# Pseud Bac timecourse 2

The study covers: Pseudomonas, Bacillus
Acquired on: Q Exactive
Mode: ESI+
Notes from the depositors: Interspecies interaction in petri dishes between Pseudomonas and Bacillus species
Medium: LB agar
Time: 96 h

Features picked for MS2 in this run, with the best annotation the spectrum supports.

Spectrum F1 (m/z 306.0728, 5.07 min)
- Top: 100.0216 [C4H6NS+]
- High: 306.0728 [C14H16N3OS2+ (precursor)]; 279.0620 [C13H15N2OS2+]
- Mid: 190.0322 [C10H8NOS+]; 180.0478 [C9H10NOS+]; 153.0483 [C7H9N2S+]
- Low: 222.0045 [C10H8NOS2+]; 219.0592; 191.0396; 187.0358; 141.0482; 127.0325; 114.0374 [C5H8NS+]
-> Ion C14H16N3OS2+, likely [M+H]+ of C14H15N3OS2; structure open.
Possible structures for C14H15N3OS2 [M+H]+ (probability): 0.16 CN1C(C#N)CSC1C1CSC(c2ccccc2O)=N1 (in silico) | 0.84 something else

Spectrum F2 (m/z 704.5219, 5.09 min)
- Top: 563.5039 [C36H67O4+]
- Mid: 95.0856 [C7H11+]; 81.0700 [C6H9+]
- Low: 239.2371; 135.1171 [C10H15+]; 123.1168 [C9H15+]; 121.1016 [C9H13+]; 109.1012 [C8H13+]; 97.1014 [C7H13+]; 93.0700; 85.1012 [C6H13+]; 83.0860 [C6H11+]
-> Fragments are those of a phosphatidylethanolamine. Mass fits PE 33:1, C38H74NO8P, as [M+H]+. Only the total of carbons and double bonds is known.

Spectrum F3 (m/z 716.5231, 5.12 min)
- Top: 575.5040 [C37H67O4+]
- Mid: 121.1010 [C9H13+]; 109.1014 [C8H13+]; 95.0857 [C7H11+]; 81.0701 [C6H9+]
- Low: 280.2638 [C18H34NO+]; 265.2516; 237.2213; 135.1167 [C10H15+]; 123.1169; 111.1172; 107.0856; 97.1012 [C7H13+]; 93.0701 [C7H9+]; 83.0857 [C6H11+]; 79.0543
-> phosphatidylethanolamine; PE 34:2; C39H74NO8P; [M+H]+.

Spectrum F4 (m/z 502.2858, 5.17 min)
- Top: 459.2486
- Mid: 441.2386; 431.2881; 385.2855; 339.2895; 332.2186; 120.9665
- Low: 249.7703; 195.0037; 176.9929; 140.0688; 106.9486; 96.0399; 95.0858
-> No confident match or formula.

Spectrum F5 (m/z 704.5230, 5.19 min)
- Top: 563.5037 [C36H67O4+]
- Mid: 109.1013 [C8H13+]; 95.0856 [C7H11+]; 83.0857 [C6H11+]; 81.0701 [C6H9+]
- Low: 294.2791; 239.2371; 151.1483; 149.1329; 135.1167 [C10H15+]; 123.1170 [C9H15+]; 121.1013 [C9H13+]; 107.0854; 97.1014 [C7H13+]; 93.0700 [C7H9+]; 85.1014 [C6H13+]; 79.0546
-> Fragments are those of a phosphatidylethanolamine. Mass fits PE 33:1, C38H74NO8P, as [M+H]+. Only the total of carbons and double bonds is known.
